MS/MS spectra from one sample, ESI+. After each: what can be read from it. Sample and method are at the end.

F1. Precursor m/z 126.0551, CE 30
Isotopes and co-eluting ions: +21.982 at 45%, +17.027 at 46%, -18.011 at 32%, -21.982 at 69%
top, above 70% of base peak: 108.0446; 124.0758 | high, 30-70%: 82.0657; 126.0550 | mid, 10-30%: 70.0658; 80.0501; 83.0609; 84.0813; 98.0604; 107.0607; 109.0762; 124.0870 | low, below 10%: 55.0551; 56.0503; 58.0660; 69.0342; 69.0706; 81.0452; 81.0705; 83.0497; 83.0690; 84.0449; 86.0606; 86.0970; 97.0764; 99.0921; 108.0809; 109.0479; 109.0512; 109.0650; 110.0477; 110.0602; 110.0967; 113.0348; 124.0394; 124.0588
Ion C6H8NO2+, likely [M+H]+ of C6H7NO2; structure open. Estimated probability 0.91. Observed at 3.2 min.
Assigned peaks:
- 56.0503 C3H6N+ (loss of C3H2O2)
- 70.0658 C4H8N+ (loss of C2O2)
- 80.0501 C5H6N+ (loss of CH2O2)
- 82.0657 C5H8N+ (loss of CO2)
- 84.0449 C4H6NO+ (loss of C2H2O)
- 98.0604 C5H8NO+ (loss of CO)
- 108.0446 C6H6NO+ (loss of H2O)
- 126.0550 C6H8NO2+ precursor

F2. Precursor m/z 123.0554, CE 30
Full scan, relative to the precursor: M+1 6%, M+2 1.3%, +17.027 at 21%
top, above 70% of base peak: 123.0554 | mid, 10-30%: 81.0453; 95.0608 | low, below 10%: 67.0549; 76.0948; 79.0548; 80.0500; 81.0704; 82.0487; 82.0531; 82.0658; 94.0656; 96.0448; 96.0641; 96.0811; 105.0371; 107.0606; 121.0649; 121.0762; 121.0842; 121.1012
Ion C6H7N2O+, likely [M+H]+ of C6H6N2O; structure open. Estimated probability 0.94. Observed at 3.3 min.
Assigned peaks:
- 80.0500 C5H6N+ (loss of HNCO)
- 81.0453 C4H5N2+ (loss of C2H2O)
- 95.0608 C5H7N2+ (loss of CO)
- 96.0448 C5H6NO+ (loss of HCN)
- 123.0554 C6H7N2O+ precursor

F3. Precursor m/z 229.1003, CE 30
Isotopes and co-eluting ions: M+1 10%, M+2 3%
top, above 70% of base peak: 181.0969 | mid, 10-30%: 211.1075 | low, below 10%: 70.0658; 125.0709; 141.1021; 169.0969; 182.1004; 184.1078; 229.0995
The ion is C10H17N2O2S+. Estimated probability 1.00. Observed at 3.1 min.
Assigned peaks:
- 141.1021 C7H13N2O+ (loss of C3H4OS)
- 169.0969 C8H13N2O2+ (loss of C2H4S)
- 181.0969 C9H13N2O2+ (loss of CH4S)
- 229.0995 C10H17N2O2S+ precursor

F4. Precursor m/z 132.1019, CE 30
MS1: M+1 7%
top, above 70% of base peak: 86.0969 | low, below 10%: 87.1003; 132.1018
Ion C6H14NO2+, likely [M+H]+ of C6H13NO2; structure open. Class: Carboxylic acids and derivatives. Estimated probability 0.99. Observed at 3.1 min.
Ranked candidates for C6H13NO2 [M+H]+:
- 0.38 Leucine, CC(C)CC(N)C(=O)O
- 0.09 Isoleucine, CCC(C)C(N)C(=O)O
- 0.53 something else
Assigned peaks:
- 86.0969 C5H12N+ (loss of CH2O2)
- 132.1018 C6H14NO2+ precursor

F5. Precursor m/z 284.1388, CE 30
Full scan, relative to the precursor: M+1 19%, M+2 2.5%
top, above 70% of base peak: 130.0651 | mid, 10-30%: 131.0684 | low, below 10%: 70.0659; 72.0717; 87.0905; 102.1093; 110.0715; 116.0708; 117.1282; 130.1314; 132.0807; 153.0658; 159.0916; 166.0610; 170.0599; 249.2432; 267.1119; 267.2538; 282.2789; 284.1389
Tentative: cyclo(L-Trp-L-Pro) (C16H17N3O2, [M+H]+), O=C1NC(Cc2c[nH]c3ccccc23)C(=O)N2CCCC12, or a close isomer. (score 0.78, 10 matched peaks). Observed at 3.0 min.
Assigned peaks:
- 130.0651 C9H8N+
- 132.0807 C9H10N+
- 153.0658 C7H9N2O2+
- 159.0916 C10H11N2+
- 170.0599 C11H8NO+
- 284.1389 C16H18N3O2+ precursor

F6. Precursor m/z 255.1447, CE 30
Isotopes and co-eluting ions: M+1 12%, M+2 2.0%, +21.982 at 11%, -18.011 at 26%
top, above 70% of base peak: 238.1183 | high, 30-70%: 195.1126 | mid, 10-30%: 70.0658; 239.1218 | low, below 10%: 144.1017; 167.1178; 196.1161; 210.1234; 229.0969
Ion C11H19N4O3+, likely [M+H]+ of C11H18N4O3; structure open. Estimated probability 0.77. Observed at 3.2 min.
Ranked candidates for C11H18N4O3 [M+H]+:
- 0.22 NC(=O)NCCCC1NC(=O)C2CCCN2C1=O (in silico)
- 0.78 something else
Assigned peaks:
- 70.0658 C4H8N+
- 195.1126 C10H15N2O2+ (loss of CH4N2O)
- 238.1183 C11H16N3O3+ (loss of NH3)

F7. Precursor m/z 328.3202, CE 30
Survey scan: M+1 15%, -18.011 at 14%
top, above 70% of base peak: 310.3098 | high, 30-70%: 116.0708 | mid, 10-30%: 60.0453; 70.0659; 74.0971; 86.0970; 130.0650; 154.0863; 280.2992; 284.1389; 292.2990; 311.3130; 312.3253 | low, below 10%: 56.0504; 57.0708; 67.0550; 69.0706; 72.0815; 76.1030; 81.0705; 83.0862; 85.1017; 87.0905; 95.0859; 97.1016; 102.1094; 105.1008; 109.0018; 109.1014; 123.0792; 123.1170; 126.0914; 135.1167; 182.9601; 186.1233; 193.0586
Ion C20H42NO2+, likely [M+H]+ of C20H41NO2; structure open. Estimated probability 0.86. Observed at 3.1 min.
Assigned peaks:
- 56.0504 C3H6N+
- 57.0708 C4H9+
- 60.0453 C2H6NO+
- 67.0550 C5H7+
- 69.0706 C5H9+
- 70.0659 C4H8N+
- 72.0815 C4H10N+
- 74.0971 C4H12N+
- 81.0705 C6H9+
- 83.0862 C6H11+
- 85.1017 C6H13+
- 86.0970 C5H12N+
- 95.0859 C7H11+
- 97.1016 C7H13+
- 109.1014 C8H13+
- 116.0708 C5H10NO2+
- 123.1170 C9H15+
- 126.0914 C7H12NO+
- 135.1167 C10H15+
- 280.2992 C19H38N+ (loss of CH4O2)
- 292.2990 C20H38N+ (loss of 2 H2O)
- 310.3098 C20H40NO+ (loss of H2O)

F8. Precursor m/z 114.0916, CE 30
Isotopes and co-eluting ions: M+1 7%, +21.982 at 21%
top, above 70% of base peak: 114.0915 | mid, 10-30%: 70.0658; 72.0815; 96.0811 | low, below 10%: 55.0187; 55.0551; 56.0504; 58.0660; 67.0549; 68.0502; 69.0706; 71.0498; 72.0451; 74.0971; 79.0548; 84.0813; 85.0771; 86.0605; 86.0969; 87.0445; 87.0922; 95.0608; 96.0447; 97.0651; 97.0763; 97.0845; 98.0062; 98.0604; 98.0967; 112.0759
The ion is C6H12NO+. Estimated probability 1.00. Observed at 3.2 min.
Assigned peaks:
- 55.0187 C3H3O+ (loss of C3H9N)
- 55.0551 C4H7+ (loss of C2H5NO)
- 56.0504 C3H6N+ (loss of C3H6O)
- 58.0660 C3H8N+ (loss of C3H4O)
- 67.0549 C5H7+ (loss of CH5NO)
- 68.0502 C4H6N+ (loss of C2H6O)
- 69.0706 C5H9+ (loss of CH3NO)
- 70.0658 C4H8N+ (loss of C2H4O)
- 72.0451 C3H6NO+ (loss of C3H6)
- 72.0815 C4H10N+ (loss of C2H2O)
- 79.0548 C6H7+ (loss of H2O + NH3)
- 84.0813 C5H10N+ (loss of CH2O)
- 86.0605 C4H8NO+ (loss of C2H4)
- 86.0969 C5H12N+ (loss of CO)
- 96.0811 C6H10N+ (loss of H2O)
- 97.0651 C6H9O+ (loss of NH3)
- 98.0604 C5H8NO+ (loss of CH4)
- 114.0915 C6H12NO+ precursor

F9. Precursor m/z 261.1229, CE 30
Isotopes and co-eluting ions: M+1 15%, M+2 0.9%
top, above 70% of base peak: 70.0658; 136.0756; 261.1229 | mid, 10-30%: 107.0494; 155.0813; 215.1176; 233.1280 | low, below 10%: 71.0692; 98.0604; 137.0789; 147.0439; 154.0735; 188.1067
Level 2: cyclo(tyrosyl-prolyl) | C14H16N2O3 | [M+H]+ | O=C1C(Cc2ccc(O)cc2)N=C(O)C2CCCN12. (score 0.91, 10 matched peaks). Observed at 3.1 min.
Assigned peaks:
- 70.0658 C4H8N+ pyrrolinium (proline/pyrrolidine immonium)
- 98.0604 C5H8NO+
- 107.0494 C7H7O+ hydroxybenzyl
- 136.0756 C8H10NO+ tyrosine immonium
- 147.0439 C9H7O2+
- 155.0813 C7H11N2O2+ (piece *C1N=C(O)C2CCCN2C1=O)
- 188.1067 C12H14NO+ (loss of C2H3NO2)
- 233.1280 C13H17N2O2+ (loss of CO)
- 261.1229 C14H17N2O3+ precursor

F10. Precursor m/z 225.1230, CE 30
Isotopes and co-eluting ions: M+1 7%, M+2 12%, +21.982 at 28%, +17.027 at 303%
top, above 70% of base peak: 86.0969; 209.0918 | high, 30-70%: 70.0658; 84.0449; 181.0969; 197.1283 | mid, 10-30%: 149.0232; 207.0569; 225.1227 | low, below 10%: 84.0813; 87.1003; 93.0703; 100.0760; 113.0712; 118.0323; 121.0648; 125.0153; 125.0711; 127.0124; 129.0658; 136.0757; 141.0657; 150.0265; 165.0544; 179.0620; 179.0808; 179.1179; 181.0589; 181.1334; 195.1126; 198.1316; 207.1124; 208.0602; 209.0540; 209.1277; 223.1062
Ion C11H17N2O3+, likely [M+H]+ of C11H16N2O3; structure open. Estimated probability 0.81. Observed at 3.0 min.
Assigned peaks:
- 70.0658 C4H8N+
- 84.0449 C4H6NO+
- 86.0969 C5H12N+
- 129.0658 C5H9N2O2+ (loss of C6H8O)
- 141.0657 C6H9N2O2+ (loss of C5H8O)
- 165.0544 C9H9O3+ (loss of C2H8N2)
- 181.0969 C9H13N2O2+ (loss of C2H4O)
- 195.1126 C10H15N2O2+ (loss of CH2O)
- 197.1283 C10H17N2O2+ (loss of CO)
- 209.0918 C10H13N2O3+ (loss of CH4)
- 225.1227 C11H17N2O3+ precursor

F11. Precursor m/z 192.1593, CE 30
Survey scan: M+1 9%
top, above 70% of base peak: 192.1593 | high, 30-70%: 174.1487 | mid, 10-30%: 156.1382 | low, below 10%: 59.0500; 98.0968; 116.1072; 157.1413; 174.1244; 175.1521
Neutral formula C9H21NO3 ([M+H]+); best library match Triisopropanolamine, SMILES CC(O)CN(CC(C)O)CC(C)O. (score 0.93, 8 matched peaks). Observed at 3.1 min.
Assigned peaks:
- 59.0500 C3H7O+
- 98.0968 C6H12N+ (loss of C3H10O3)
- 116.1072 C6H14NO+ (loss of C3H8O2)
- 156.1382 C9H18NO+ (loss of 2 H2O)
- 174.1487 C9H20NO2+ (loss of H2O)
- 192.1593 C9H22NO3+ precursor

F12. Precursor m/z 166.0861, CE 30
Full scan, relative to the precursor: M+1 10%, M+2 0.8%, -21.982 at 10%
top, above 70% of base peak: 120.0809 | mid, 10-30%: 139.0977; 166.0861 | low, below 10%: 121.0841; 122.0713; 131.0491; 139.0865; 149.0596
[M+H]+ of Phenylalanine (C9H11NO2); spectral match. C(=O)(O)C(N)Cc1ccccc1. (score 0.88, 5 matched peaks). Observed at 3.2 min.
Assigned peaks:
- 120.0809 C8H10N+ (loss of CH2O2)
- 131.0491 C9H7O+ (loss of H2O + NH3)
- 149.0596 C9H9O2+ (loss of NH3)
- 166.0861 C9H12NO2+ precursor

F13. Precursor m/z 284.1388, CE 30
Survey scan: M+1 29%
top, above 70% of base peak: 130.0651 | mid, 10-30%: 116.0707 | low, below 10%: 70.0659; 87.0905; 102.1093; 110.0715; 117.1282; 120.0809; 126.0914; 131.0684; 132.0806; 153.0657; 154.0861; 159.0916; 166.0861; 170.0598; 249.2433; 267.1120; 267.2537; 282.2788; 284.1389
Formula C16H17N3O2, ion [M+H]+. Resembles cyclo(L-Trp-L-Pro) ([nH]1cc(CC2NC(=O)C3CCCN3C2=O)c2ccccc12) but not peak for peak; possibly an isomer. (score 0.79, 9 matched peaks). Observed at 3.2 min.
Assigned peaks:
- 130.0651 C9H8N+
- 132.0806 C9H10N+
- 153.0657 C7H9N2O2+
- 159.0916 C10H11N2+
- 170.0598 C11H8NO+
- 284.1389 C16H18N3O2+ precursor

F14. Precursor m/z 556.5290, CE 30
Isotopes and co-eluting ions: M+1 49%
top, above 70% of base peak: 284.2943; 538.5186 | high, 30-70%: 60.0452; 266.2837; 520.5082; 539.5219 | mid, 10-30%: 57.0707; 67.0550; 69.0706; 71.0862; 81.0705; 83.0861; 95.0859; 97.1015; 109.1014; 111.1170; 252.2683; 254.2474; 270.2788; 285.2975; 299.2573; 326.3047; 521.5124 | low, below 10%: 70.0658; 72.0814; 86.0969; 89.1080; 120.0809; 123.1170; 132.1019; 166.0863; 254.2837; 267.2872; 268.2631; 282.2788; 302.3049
Ion C34H70NO4+, likely [M+H]+ of C34H69NO4; structure open. Estimated probability 0.96. Observed at 3.1 min.
Assigned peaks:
- 57.0707 C4H9+
- 60.0452 C2H6NO+
- 67.0550 C5H7+
- 69.0706 C5H9+
- 70.0658 C4H8N+
- 71.0862 C5H11+
- 72.0814 C4H10N+
- 81.0705 C6H9+
- 83.0861 C6H11+
- 86.0969 C5H12N+
- 95.0859 C7H11+
- 97.1015 C7H13+
- 109.1014 C8H13+
- 111.1170 C8H15+
- 120.0809 C8H10N+
- 123.1170 C9H15+
- 132.1019 C6H14NO2+
- 252.2683 C17H34N+
- 254.2474 C16H32NO+
- 254.2837 C17H36N+
- 266.2837 C18H36N+
- 268.2631 C17H34NO+
- 270.2788 C17H36NO+
- 282.2788 C18H36NO+
- 284.2943 C18H38NO+
- 299.2573 C18H35O3+
- 302.3049 C18H40NO2+
- 326.3047 C20H40NO2+
- 520.5082 C34H66NO2+ (loss of 2 H2O)
- 538.5186 C34H68NO3+ (loss of H2O)

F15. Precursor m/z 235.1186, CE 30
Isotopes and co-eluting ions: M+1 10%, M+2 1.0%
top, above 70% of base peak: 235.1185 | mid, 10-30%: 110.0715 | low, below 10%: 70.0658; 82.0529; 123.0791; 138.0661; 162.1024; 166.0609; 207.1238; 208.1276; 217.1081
Cyclo(his-pro), C11H14N4O2, [M+H]+, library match (level 2). SMILES O=C1NC(Cc2cnc[nH]2)C(=O)N2CCCC12. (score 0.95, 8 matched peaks). Observed at 3.2 min.
Assigned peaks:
- 70.0658 C4H8N+ pyrrolinium (proline/pyrrolidine immonium)
- 110.0715 C5H8N3+ histidine immonium
- 138.0661 C6H8N3O+ (loss of C5H7NO)
- 162.1024 C9H12N3+ (loss of C2H3NO2)
- 166.0609 C7H8N3O2+ (loss of C4H7N)
- 207.1238 C10H15N4O+ (loss of CO)
- 217.1081 C11H13N4O+ (loss of H2O)
- 235.1185 C11H15N4O2+ precursor

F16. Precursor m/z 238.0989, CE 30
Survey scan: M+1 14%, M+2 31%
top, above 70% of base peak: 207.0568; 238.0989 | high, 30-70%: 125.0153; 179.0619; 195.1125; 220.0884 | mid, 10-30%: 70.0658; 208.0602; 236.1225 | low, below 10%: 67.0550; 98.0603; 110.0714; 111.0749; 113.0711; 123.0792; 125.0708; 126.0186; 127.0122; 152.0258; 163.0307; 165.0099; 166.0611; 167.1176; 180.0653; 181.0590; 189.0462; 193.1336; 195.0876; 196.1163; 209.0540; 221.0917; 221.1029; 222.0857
C13H16ClNO, seen as [M+H]+; assigned to Ketamine, CNC1(c2ccccc2Cl)CCCCC1=O. Estimated probability 0.96. Observed at 3.2 min.
Ranked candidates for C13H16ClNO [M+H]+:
- 0.96 Ketamine, CNC1(c2ccccc2Cl)CCCCC1=O
- 0.04 something else
Assigned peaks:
- 67.0550 C5H7+
- 70.0658 C4H8N+
- 125.0153 C7H6Cl+ chlorobenzyl
- 152.0258 C8H7ClN+ (loss of C5H10O)
- 163.0307 C10H8Cl+ (loss of C3H9NO)
- 179.0619 C11H12Cl+ (loss of C2H5NO)
- 189.0462 C12H10Cl+ (loss of CH7NO)
- 207.0568 C12H12ClO+ (loss of CH5N)
- 220.0884 C13H15ClN+ (loss of H2O)
- 238.0989 C13H17ClNO+ precursor

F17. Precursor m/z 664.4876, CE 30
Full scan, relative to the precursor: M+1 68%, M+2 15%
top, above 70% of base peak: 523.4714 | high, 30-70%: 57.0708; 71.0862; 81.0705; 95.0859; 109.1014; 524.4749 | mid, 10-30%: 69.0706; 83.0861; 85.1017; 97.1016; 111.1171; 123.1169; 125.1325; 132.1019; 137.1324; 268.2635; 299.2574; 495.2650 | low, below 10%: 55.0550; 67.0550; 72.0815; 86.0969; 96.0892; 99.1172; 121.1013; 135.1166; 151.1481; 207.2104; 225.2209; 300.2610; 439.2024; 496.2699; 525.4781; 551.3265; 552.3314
[M+H]+ of PE 30:0, C35H70NO8P (rule-based lipid annotation). Sum composition; the individual chains are not resolved. Observed at 3.1 min.
Assigned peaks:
- 57.0708 C4H9+
- 67.0550 C5H7+
- 69.0706 C5H9+
- 71.0862 C5H11+
- 81.0705 C6H9+
- 83.0861 C6H11+
- 85.1017 C6H13+
- 95.0859 C7H11+
- 97.1016 C7H13+
- 109.1014 C8H13+
- 111.1171 C8H15+
- 123.1169 C9H15+
- 125.1325 C9H17+
- 132.1019 C6H14NO2+
- 137.1324 C10H17+
- 151.1481 C11H19+
- 207.2104 C15H27+
- 225.2209 C15H29O+
- 268.2635 C17H34NO+
- 299.2574 C18H35O3+
- 523.4714 C33H63O4+

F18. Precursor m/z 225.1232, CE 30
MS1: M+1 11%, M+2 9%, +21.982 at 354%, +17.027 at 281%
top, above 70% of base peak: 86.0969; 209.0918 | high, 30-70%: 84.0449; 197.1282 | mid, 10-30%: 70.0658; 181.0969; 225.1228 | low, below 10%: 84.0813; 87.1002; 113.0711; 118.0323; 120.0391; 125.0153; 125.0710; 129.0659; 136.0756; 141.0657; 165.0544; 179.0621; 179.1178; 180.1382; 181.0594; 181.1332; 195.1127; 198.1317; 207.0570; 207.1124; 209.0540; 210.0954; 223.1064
Ion C11H17N2O3+, likely [M+H]+ of C11H16N2O3; structure open. Estimated probability 0.82. Observed at 3.2 min.
Assigned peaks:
- 70.0658 C4H8N+
- 84.0449 C4H6NO+
- 86.0969 C5H12N+
- 129.0659 C5H9N2O2+ (loss of C6H8O)
- 141.0657 C6H9N2O2+ (loss of C5H8O)
- 165.0544 C9H9O3+ (loss of C2H8N2)
- 181.0969 C9H13N2O2+ (loss of C2H4O)
- 181.1332 C10H17N2O+ (loss of CO2)
- 195.1127 C10H15N2O2+ (loss of CH2O)
- 197.1282 C10H17N2O2+ (loss of CO)
- 209.0918 C10H13N2O3+ (loss of CH4)
- 225.1228 C11H17N2O3+ precursor

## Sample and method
Sample origin: Mus musculus gut microbiota
Mass spectrometer: Thermo Q Exactive Orbitrap
Time: 24 h
Material: culture medium of fecal microbiota
Method: HILIC positive mode
Treatment: 13C-cellulose
Dose: 4 g/L
This injection: matrix: Media
Dataset: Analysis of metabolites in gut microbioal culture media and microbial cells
